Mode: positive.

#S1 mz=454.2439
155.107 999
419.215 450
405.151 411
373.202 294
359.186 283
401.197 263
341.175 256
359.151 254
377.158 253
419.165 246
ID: Ion C23H36NO8+, likely [M+NH4]+ of C23H32O8; structure open. Estimated probability 0.96. Retention 457 s.
Fragment ions: 401.197 C23H29O6+ (loss of 2 H2O + NH3); 373.202 C22H29O5+ (loss of CH7NO3); 359.186 C21H27O5+ (loss of C2H9NO3); 341.175 C21H25O4+; 155.107 C9H15O2+

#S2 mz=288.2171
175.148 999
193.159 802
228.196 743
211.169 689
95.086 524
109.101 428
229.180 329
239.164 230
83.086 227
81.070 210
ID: The ion is C15H30NO4+. Estimated probability 1.00. Retention 458 s.
Fragment ions: 239.164 C14H23O3+ (loss of CH7NO); 229.180 C13H25O3+ (loss of C2H5NO); 228.196 C13H26NO2+ (loss of C2H4O2); 211.169 C13H23O2+ (loss of C2H7NO2); 193.159 C13H21O+ (loss of C2H9NO3); 175.148 C13H19+; 109.101 C8H13+; 95.086 C7H11+; 83.086 C6H11+; 81.070 C6H9+

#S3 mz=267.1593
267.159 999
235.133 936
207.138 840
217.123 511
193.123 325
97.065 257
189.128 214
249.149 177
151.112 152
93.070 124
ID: The ion is C15H23O4+. Estimated probability 1.00. Retention 458 s.
Fragment ions: 267.159 C15H23O4+ precursor; 249.149 C15H21O3+ (loss of H2O); 235.133 C14H19O3+ (loss of CH4O); 217.123 C14H17O2+ (loss of CH6O2); 207.138 C13H19O2+ (loss of C2H4O2); 193.123 C12H17O2+ (loss of C3H6O2); 189.128 C13H17O+ (loss of C2H6O3); 151.112 C10H15O+; 97.065 C6H9O+; 93.070 C7H9+

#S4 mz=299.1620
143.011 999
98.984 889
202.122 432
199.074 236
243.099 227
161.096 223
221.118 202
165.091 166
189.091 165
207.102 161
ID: Ion C12H28O6P+, likely [M+H]+ of C12H27O6P; structure open. Likely class: Organic phosphoric acids and derivatives. Estimated probability 0.90. Retention 460 s.
Fragment ions: 243.099 C8H20O6P+ (loss of C4H8); 199.074 C6H16O5P+; 165.091 C10H13O2+; 161.096 C11H13O+; 143.011 C2H8O5P+; 98.984 H4O4P+

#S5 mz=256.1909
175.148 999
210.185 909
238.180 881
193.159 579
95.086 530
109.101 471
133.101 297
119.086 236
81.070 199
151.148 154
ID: The ion is C14H26NO3+. Estimated probability 1.00. Retention 460 s.
Fragment ions: 238.180 C14H24NO2+ (loss of H2O); 210.185 C13H24NO+ (loss of CH2O2); 193.159 C13H21O+ (loss of CH5NO2); 175.148 C13H19+ (loss of CH7NO3); 151.148 C11H19+; 133.101 C10H13+; 119.086 C9H11+; 109.101 C8H13+; 95.086 C7H11+; 81.070 C6H9+

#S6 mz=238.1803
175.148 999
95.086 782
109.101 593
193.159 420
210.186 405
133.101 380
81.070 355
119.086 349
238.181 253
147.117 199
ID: The ion is C14H24NO2+. Estimated probability 0.97. Retention 460 s.
Fragment ions: 238.181 C14H24NO2+ precursor; 210.186 C13H24NO+ (loss of CO); 193.159 C13H21O+ (loss of CH3NO); 175.148 C13H19+ (loss of CH5NO2); 147.117 C11H15+ (loss of C3H9NO2); 133.101 C10H13+; 119.086 C9H11+; 109.101 C8H13+; 95.086 C7H11+; 81.070 C6H9+

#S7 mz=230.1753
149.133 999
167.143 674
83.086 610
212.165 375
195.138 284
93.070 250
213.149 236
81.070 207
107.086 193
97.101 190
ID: The ion is C12H24NO3+. Estimated probability 1.00. Retention 462 s.
Fragment ions: 213.149 C12H21O3+ (loss of NH3); 212.165 C12H22NO2+ (loss of H2O); 195.138 C12H19O2+ (loss of H2O + NH3); 167.143 C11H19O+ (loss of CH5NO2); 149.133 C11H17+ (loss of CH7NO3); 107.086 C8H11+; 97.101 C7H13+; 93.070 C7H9+; 83.086 C6H11+; 81.070 C6H9+

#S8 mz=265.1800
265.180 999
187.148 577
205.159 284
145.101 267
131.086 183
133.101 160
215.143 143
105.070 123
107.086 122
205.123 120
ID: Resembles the [M+H-2H2O]+ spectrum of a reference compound (COC(=O)C1=CC(O)C23OOC1CC2(C)CCC3C(C)C, m/z 261.1485); the precursor differs by +H4. Ion formula C16H25O3+. Treat the relationship as a lead only. Retention 464 s.
Fragment ions: 265.180 C16H25O3+ precursor; 215.143 C15H19O+ (loss of CH6O2); 205.159 C14H21O+ (loss of C2H4O2); 187.148 C14H19+ (loss of C2H6O3); 145.101 C11H13+; 133.101 C10H13+; 131.086 C10H11+; 107.086 C8H11+; 105.070 C8H9+

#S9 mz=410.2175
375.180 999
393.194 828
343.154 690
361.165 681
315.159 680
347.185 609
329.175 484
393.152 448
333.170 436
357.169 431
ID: Ion C21H32NO7+, likely [M+NH4]+ of C21H28O7; structure open. Estimated probability 0.96. Retention 464 s.
Fragment ions: 375.180 C21H27O6+ (loss of H2O + NH3); 361.165 C20H25O6+ (loss of CH7NO); 357.169 C21H25O5+ (loss of 2 H2O + NH3); 347.185 C20H27O5+ (loss of CH5NO2); 343.154 C20H23O5+ (loss of CH9NO2); 333.170 C19H25O5+ (loss of C2H7NO2); 329.175 C20H25O4+ (loss of CH7NO3); 315.159 C19H23O4+ (loss of C2H9NO3)

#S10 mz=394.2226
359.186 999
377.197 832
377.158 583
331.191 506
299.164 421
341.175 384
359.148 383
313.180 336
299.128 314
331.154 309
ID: Ion C21H32NO6+, likely [M+NH4]+ of C21H28O6; structure open. Estimated probability 0.97. Retention 464 s.
Fragment ions: 377.197 C21H29O6+ (loss of NH3); 359.186 C21H27O5+ (loss of H2O + NH3); 341.175 C21H25O4+ (loss of 2 H2O + NH3); 331.191 C20H27O4+ (loss of CH5NO2); 331.154 C19H23O5+ (loss of C2H9NO); 313.180 C20H25O3+ (loss of CH7NO3); 299.164 C19H23O3+ (loss of C2H9NO3); 299.128 C18H19O4+ (loss of C3H13NO2)

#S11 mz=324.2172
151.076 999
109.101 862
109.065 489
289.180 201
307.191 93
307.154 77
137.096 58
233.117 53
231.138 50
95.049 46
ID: The ion is C18H30NO4+. Estimated probability 1.00. Retention 465 s.
Fragment ions: 307.191 C18H27O4+ (loss of NH3); 289.180 C18H25O3+ (loss of H2O + NH3); 231.138 C15H19O2+ (loss of C3H11NO2); 151.076 C9H11O2+; 137.096 C9H13O+; 109.101 C8H13+; 109.065 C7H9O+; 95.049 C6H7O+

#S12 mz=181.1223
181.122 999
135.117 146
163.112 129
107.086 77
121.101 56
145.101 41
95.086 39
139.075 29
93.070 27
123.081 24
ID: Dihydroactinidiolide, C11H16O2, [M+H]+, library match (level 2). SMILES O=C1C=C2C(C)(C)CCCC2(C)O1. Class: Organoheterocyclic compounds > Benzofurans. Retention 466 s.
Fragment ions: 181.122 C11H17O2+ precursor; 163.112 C11H15O+ (loss of H2O); 145.101 C11H13+ (loss of 2 H2O); 139.075 C8H11O2+ (loss of C3H6); 135.117 C10H15+ (loss of CH2O2); 123.081 C8H11O+ (loss of C3H6O); 121.101 C9H13+ (loss of C2H4O2); 107.086 C8H11+ (loss of C3H6O2); 95.086 C7H11+ (loss of C4H6O2); 93.070 C7H9+ (loss of C4H8O2)

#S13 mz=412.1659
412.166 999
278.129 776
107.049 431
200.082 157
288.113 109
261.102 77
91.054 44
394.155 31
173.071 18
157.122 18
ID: Putatively Coelenteramide (C25H21N3O3, [M+H]+): OC(Cc1ccc(O)cc1)=Nc1ncc(-c2ccc(O)cc2)nc1Cc1ccccc1. Compound class: Benzenoids / Benzene and substituted derivatives. Retention 467 s.
Fragment ions: 412.166 C25H22N3O3+ precursor; 394.155 C25H20N3O2+ (loss of H2O); 288.113 C18H14N3O+; 278.129 C17H16N3O+; 261.102 C17H13N2O+ from *c1ncc(-c2ccc(O)cc2)nc1Cc1ccccc1; 200.082 C11H10N3O+; 107.049 C7H7O+ hydroxybenzyl; 91.054 C7H7+ benzyl/tropylium

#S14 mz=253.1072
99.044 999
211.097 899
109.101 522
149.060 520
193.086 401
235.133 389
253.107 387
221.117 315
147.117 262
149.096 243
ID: The ion is C13H17O5+. Estimated probability 1.00. Retention 468 s.
Fragment ions: 253.107 C13H17O5+ precursor; 211.097 C11H15O4+ (loss of C2H2O); 193.086 C11H13O3+ (loss of C2H4O2); 149.096 C10H13O+; 149.060 C9H9O2+; 147.117 C11H15+; 109.101 C8H13+; 99.044 C5H7O2+

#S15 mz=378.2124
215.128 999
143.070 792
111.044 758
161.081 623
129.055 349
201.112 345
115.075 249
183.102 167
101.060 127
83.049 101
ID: Ion C17H32NO8+, likely [M+NH4]+ of C17H28O8; structure open. Likely class: Carboxylic acids and derivatives. Estimated probability 1.00. Retention 469 s.
Chance of each structure for C17H28O8 [M+NH4]+: COC(=O)CCCCC(=O)OCCCCOC(=O)CCCCC(=O)O (in silico) (0.07); O=C(O)CCCCCC(=O)OCCCCOC(=O)CCCCC(=O)O (in silico) (0.04); something else (0.89)
Fragment ions: 215.128 C11H19O4+; 201.112 C10H17O4+; 183.102 C10H15O3+; 161.081 C7H13O4+; 143.070 C7H11O3+; 129.055 C6H9O3+; 115.075 C6H11O2+; 111.044 C6H7O2+; 101.060 C5H9O2+; 83.049 C5H7O+

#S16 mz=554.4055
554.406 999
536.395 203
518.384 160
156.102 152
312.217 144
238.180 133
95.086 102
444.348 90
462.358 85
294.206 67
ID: The ion is C31H56NO7+. Estimated probability 0.91. Retention 471 s.
Fragment ions: 554.406 C31H56NO7+ precursor; 536.395 C31H54NO6+ (loss of H2O); 518.384 C31H52NO5+ (loss of 2 H2O); 462.358 C28H48NO4+ (loss of C3H8O3); 444.348 C28H46NO3+; 312.217 C17H30NO4+; 294.206 C17H28NO3+; 238.180 C14H24NO2+; 156.102 C8H14NO2+; 95.086 C7H11+

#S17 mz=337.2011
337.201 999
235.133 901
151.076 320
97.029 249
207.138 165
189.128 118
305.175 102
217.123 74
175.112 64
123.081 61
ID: Ion C19H29O5+, likely [M+H]+ of C19H28O5; structure open. Estimated probability 0.83. Retention 472 s.
Fragment ions: 337.201 C19H29O5+ precursor; 305.175 C18H25O4+ (loss of CH4O); 235.133 C14H19O3+; 217.123 C14H17O2+; 207.138 C13H19O2+; 189.128 C13H17O+; 175.112 C12H15O+; 151.076 C9H11O2+; 123.081 C8H11O+; 97.029 C5H5O2+

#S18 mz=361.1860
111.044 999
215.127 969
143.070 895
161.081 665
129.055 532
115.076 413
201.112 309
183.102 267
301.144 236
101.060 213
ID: Ion C17H29O8+, likely [M+H]+ of C17H28O8; structure open. Estimated probability 0.93. Retention 472 s.
Fragment ions: 215.127 C11H19O4+; 201.112 C10H17O4+; 183.102 C10H15O3+; 161.081 C7H13O4+; 143.070 C7H11O3+; 129.055 C6H9O3+; 115.076 C6H11O2+; 111.044 C6H7O2+; 101.060 C5H9O2+

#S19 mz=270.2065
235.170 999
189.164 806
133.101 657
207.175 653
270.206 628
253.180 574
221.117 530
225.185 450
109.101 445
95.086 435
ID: Ion C15H28NO3+, likely [M+NH4]+ of C15H24O3; structure open. Estimated probability 0.98. Retention 472 s.
Fragment ions: 270.206 C15H28NO3+ precursor; 253.180 C15H25O3+ (loss of NH3); 235.170 C15H23O2+ (loss of H2O + NH3); 225.185 C14H25O2+ (loss of CH3NO); 207.175 C14H23O+ (loss of CH5NO2); 189.164 C14H21+ (loss of CH7NO3); 133.101 C10H13+; 109.101 C8H13+; 95.086 C7H11+

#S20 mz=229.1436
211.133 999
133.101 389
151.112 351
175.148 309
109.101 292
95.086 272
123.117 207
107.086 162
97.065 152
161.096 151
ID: Ion C12H21O4+, likely [M+H]+ of C12H20O4; structure open. Estimated probability 0.94. Retention 475 s.
Fragment ions: 211.133 C12H19O3+ (loss of H2O); 161.096 C11H13O+ (loss of CH8O3); 151.112 C10H15O+ (loss of C2H6O3); 133.101 C10H13+ (loss of C2H8O4); 123.117 C9H15+; 109.101 C8H13+; 107.086 C8H11+; 97.065 C6H9O+; 95.086 C7H11+

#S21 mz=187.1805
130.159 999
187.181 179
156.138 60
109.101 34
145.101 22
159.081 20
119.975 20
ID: Ion C10H23N2O+, likely [M+H]+ of C10H22N2O; structure open. Estimated probability 0.99. Retention 475 s.
Chance of each structure for C10H22N2O [M+H]+: 1,1-dibutyl-3-methylurea, CCCCN(CCCC)C(=O)NC (0.31); something else (0.69)
Fragment ions: 187.181 C10H23N2O+ precursor; 156.138 C9H18NO+ (loss of CH5N); 130.159 C8H20N+ (loss of C2H3NO)

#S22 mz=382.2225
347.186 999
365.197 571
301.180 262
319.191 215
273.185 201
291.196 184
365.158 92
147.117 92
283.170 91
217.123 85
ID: Ion C20H32NO6+, likely [M+NH4]+ of C20H28O6; structure open. Estimated probability 1.00. Retention 475 s.
Fragment ions: 365.197 C20H29O6+ (loss of NH3); 347.186 C20H27O5+ (loss of H2O + NH3); 319.191 C19H27O4+ (loss of CH5NO2); 301.180 C19H25O3+ (loss of CH7NO3); 291.196 C18H27O3+ (loss of C2H5NO3); 283.170 C19H23O2+ (loss of CH9NO4); 273.185 C18H25O2+; 217.123 C14H17O2+; 147.117 C11H15+

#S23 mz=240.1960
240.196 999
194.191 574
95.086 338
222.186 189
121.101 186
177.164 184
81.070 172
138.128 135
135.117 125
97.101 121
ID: The ion is C14H26NO2+. Estimated probability 1.00. Retention 476 s.
Fragment ions: 240.196 C14H26NO2+ precursor; 222.186 C14H24NO+ (loss of H2O); 194.191 C13H24N+ (loss of CH2O2); 177.164 C13H21+ (loss of CH5NO2); 138.128 C9H16N+; 135.117 C10H15+; 121.101 C9H13+; 97.101 C7H13+; 95.086 C7H11+; 81.070 C6H9+

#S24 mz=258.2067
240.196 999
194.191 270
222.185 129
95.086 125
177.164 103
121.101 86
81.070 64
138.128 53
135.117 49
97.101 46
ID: Ion C14H28NO3+, likely [M+H]+ of C14H27NO3; structure open. Likely class: Fatty Acyls. Estimated probability 1.00. Retention 476 s.
Chance of each structure for C14H27NO3 [M+H]+: 14-amino-14-oxotetradecanoic acid, NC(=O)CCCCCCCCCCCCC(=O)O (in silico) (0.12); 14-amino-7-oxotetradecanoic acid, NCCCCCCCC(=O)CCCCCC(=O)O (0.06); something else (0.82)
Fragment ions: 240.196 C14H26NO2+ (loss of H2O); 222.185 C14H24NO+ (loss of 2 H2O); 194.191 C13H24N+ (loss of CH2O2 + H2O); 177.164 C13H21+ (loss of CH7NO3); 138.128 C9H16N+; 135.117 C10H15+; 121.101 C9H13+; 97.101 C7H13+; 95.086 C7H11+; 81.070 C6H9+

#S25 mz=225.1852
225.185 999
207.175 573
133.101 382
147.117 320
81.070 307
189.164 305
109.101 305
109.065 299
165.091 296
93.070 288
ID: The ion is C14H25O2+. Estimated probability 1.00. Retention 476 s.
Fragment ions: 225.185 C14H25O2+ precursor; 207.175 C14H23O+ (loss of H2O); 189.164 C14H21+ (loss of 2 H2O); 147.117 C11H15+ (loss of C3H10O2); 109.101 C8H13+; 109.065 C7H9O+; 93.070 C7H9+; 81.070 C6H9+

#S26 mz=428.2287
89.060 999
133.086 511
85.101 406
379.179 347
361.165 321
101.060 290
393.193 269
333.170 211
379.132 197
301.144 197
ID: Ion C21H34NO8+, likely [M+NH4]+ of C21H30O8; structure open. Estimated probability 0.95. Retention 477 s.
Fragment ions: 361.165 C20H25O6+ (loss of CH9NO2); 333.170 C19H25O5+ (loss of C2H9NO3); 301.144 C18H21O4+; 133.086 C6H13O3+; 101.060 C5H9O2+; 89.060 C4H9O2+; 85.101 C6H13+

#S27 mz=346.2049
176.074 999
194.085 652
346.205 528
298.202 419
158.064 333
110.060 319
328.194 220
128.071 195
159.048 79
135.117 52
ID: Ion formula probably C17H32NO4S+. Estimated probability 0.87. Retention 480 s.
Fragment ions: 346.205 C17H32NO4S+ precursor; 328.194 C17H30NO3S+ (loss of H2O); 298.202 C16H28NO4+ (loss of CH4S); 194.085 C7H16NO3S+; 176.074 C7H14NO2S+; 159.048 C7H11O2S+; 158.064 C7H12NOS+; 135.117 C10H15+; 128.071 C6H10NO2+; 110.060 C6H8NO+

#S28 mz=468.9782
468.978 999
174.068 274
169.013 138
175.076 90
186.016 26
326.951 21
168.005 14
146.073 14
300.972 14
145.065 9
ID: No annotation. Retention 481 s.

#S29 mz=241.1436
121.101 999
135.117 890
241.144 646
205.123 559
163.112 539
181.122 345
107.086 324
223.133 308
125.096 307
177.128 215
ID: Ion C13H21O4+, likely [M+H]+ of C13H20O4; structure open. Estimated probability 0.96. Retention 481 s.
Fragment ions: 241.144 C13H21O4+ precursor; 223.133 C13H19O3+ (loss of H2O); 205.123 C13H17O2+ (loss of 2 H2O); 181.122 C11H17O2+ (loss of C2H4O2); 177.128 C12H17O+ (loss of CH2O2 + H2O); 163.112 C11H15O+ (loss of C2H6O3); 135.117 C10H15+; 125.096 C8H13O+; 121.101 C9H13+; 107.086 C8H11+

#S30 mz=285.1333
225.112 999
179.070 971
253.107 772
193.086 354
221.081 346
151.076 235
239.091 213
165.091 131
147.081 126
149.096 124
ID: Ion C14H21O6+, likely [M+H]+ of C14H20O6; structure open. Estimated probability 0.99. Retention 482 s.
Fragment ions: 253.107 C13H17O5+ (loss of CH4O); 239.091 C12H15O5+ (loss of C2H6O); 225.112 C12H17O4+ (loss of C2H4O2); 221.081 C12H13O4+ (loss of C2H8O2); 193.086 C11H13O3+ (loss of C3H8O3); 179.070 C10H11O3+; 165.091 C10H13O2+; 151.076 C9H11O2+; 149.096 C10H13O+; 147.081 C10H11O+

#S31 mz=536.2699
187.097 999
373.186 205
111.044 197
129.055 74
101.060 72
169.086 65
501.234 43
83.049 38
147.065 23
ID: Ion C24H42NO12+, likely [M+NH4]+ of C24H38O12; structure open. Likely class: Carboxylic acids and derivatives. Estimated probability 0.98. Retention 484 s.
Fragment ions: 501.234 C24H37O11+ (loss of H2O + NH3); 373.186 C18H29O8+; 187.097 C9H15O4+; 169.086 C9H13O3+; 129.055 C6H9O3+; 111.044 C6H7O2+; 101.060 C5H9O2+

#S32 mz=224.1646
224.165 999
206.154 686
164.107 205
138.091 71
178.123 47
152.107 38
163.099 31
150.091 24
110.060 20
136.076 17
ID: Ion C13H22NO2+, likely [M+H]+ of C13H21NO2; structure open. Estimated probability 0.85. Retention 485 s.
Fragment ions: 224.165 C13H22NO2+ precursor; 206.154 C13H20NO+ (loss of H2O); 178.123 C11H16NO+ (loss of C2H6O); 164.107 C10H14NO+ (loss of C3H8O); 152.107 C9H14NO+ (loss of C4H8O); 138.091 C8H12NO+ (loss of C5H10O)

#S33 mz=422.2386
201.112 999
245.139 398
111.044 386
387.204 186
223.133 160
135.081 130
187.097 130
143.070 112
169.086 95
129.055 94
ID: Ion C19H36NO9+, likely [M+NH4]+ of C19H32O9; structure open. Estimated probability 0.97. Retention 485 s.
Fragment ions: 245.139 C12H21O5+; 223.133 C13H19O3+; 201.112 C10H17O4+; 187.097 C9H15O4+; 169.086 C9H13O3+; 143.070 C7H11O3+; 135.081 C9H11O+; 129.055 C6H9O3+; 111.044 C6H7O2+

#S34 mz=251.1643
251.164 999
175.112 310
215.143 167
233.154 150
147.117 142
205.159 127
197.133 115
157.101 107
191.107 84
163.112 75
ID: The ion is C15H23O3+. Estimated probability 1.00. Retention 485 s.
Fragment ions: 251.164 C15H23O3+ precursor; 233.154 C15H21O2+ (loss of H2O); 215.143 C15H19O+ (loss of 2 H2O); 205.159 C14H21O+ (loss of CH2O2); 197.133 C15H17+ (loss of 3 H2O); 191.107 C12H15O2+ (loss of C3H8O); 175.112 C12H15O+ (loss of C3H8O2); 163.112 C11H15O+ (loss of C4H8O2); 157.101 C12H13+ (loss of C3H10O3); 147.117 C11H15+

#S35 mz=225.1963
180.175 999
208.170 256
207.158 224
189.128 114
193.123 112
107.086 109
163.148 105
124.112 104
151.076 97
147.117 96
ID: The ion is C13H25N2O+. Estimated probability 0.98. Retention 486 s.
Fragment ions: 208.170 C13H22NO+ (loss of NH3); 180.175 C12H22N+ (loss of CH3NO); 163.148 C12H19+ (loss of CH6N2O); 147.117 C11H15+ (loss of C2H10N2O); 124.112 C8H14N+; 107.086 C8H11+

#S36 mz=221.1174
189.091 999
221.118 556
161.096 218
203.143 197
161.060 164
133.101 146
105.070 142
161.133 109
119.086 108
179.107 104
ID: The ion is C13H17O3+. Estimated probability 1.00. Retention 486 s.
Fragment ions: 221.118 C13H17O3+ precursor; 189.091 C12H13O2+ (loss of CH4O); 179.107 C11H15O2+ (loss of C2H2O); 161.096 C11H13O+ (loss of C2H4O2); 161.060 C10H9O2+ (loss of C3H8O); 133.101 C10H13+ (loss of C3H4O3); 119.086 C9H11+; 105.070 C8H9+

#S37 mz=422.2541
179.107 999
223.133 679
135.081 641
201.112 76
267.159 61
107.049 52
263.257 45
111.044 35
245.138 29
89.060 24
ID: Ion C23H36NO6+, likely [M+NH4]+ of C23H32O6; structure open. Likely class: Benzene and substituted derivatives. Estimated probability 0.99. Retention 487 s.
Chance of each structure for C23H32O6 [M+NH4]+: CC(C)(c1ccc(OCCOCCO)cc1)c1ccc(OCCOCCO)cc1 (0.18); CC(C)(c1ccc(OCCO)cc1)c1ccc(OCCOCCOCCO)cc1 (in silico) (0.18); something else (0.64)
Fragment ions: 267.159 C15H23O4+; 223.133 C13H19O3+; 201.112 C10H17O4+; 179.107 C11H15O2+; 135.081 C9H11O+; 107.049 C7H7O+

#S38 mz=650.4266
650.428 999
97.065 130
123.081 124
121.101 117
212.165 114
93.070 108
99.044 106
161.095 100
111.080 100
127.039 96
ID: Ion formula probably C36H60NO9+. Estimated probability 0.86. Retention 487 s.
Fragment ions: 650.428 C36H60NO9+ precursor; 212.165 C12H22NO2+; 161.095 C11H13O+; 127.039 C6H7O3+; 123.081 C8H11O+; 121.101 C9H13+; 111.080 C7H11O+; 99.044 C5H7O2+; 97.065 C6H9O+; 93.070 C7H9+

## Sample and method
Source given for the study: Ocean Environmental Samples
Mass spectrometer: Q Exactive
Method: Q Exactive LC-MS
Dataset: 220420 PlumesBlooms EnvMetabOrbi
Keywords: Ocean
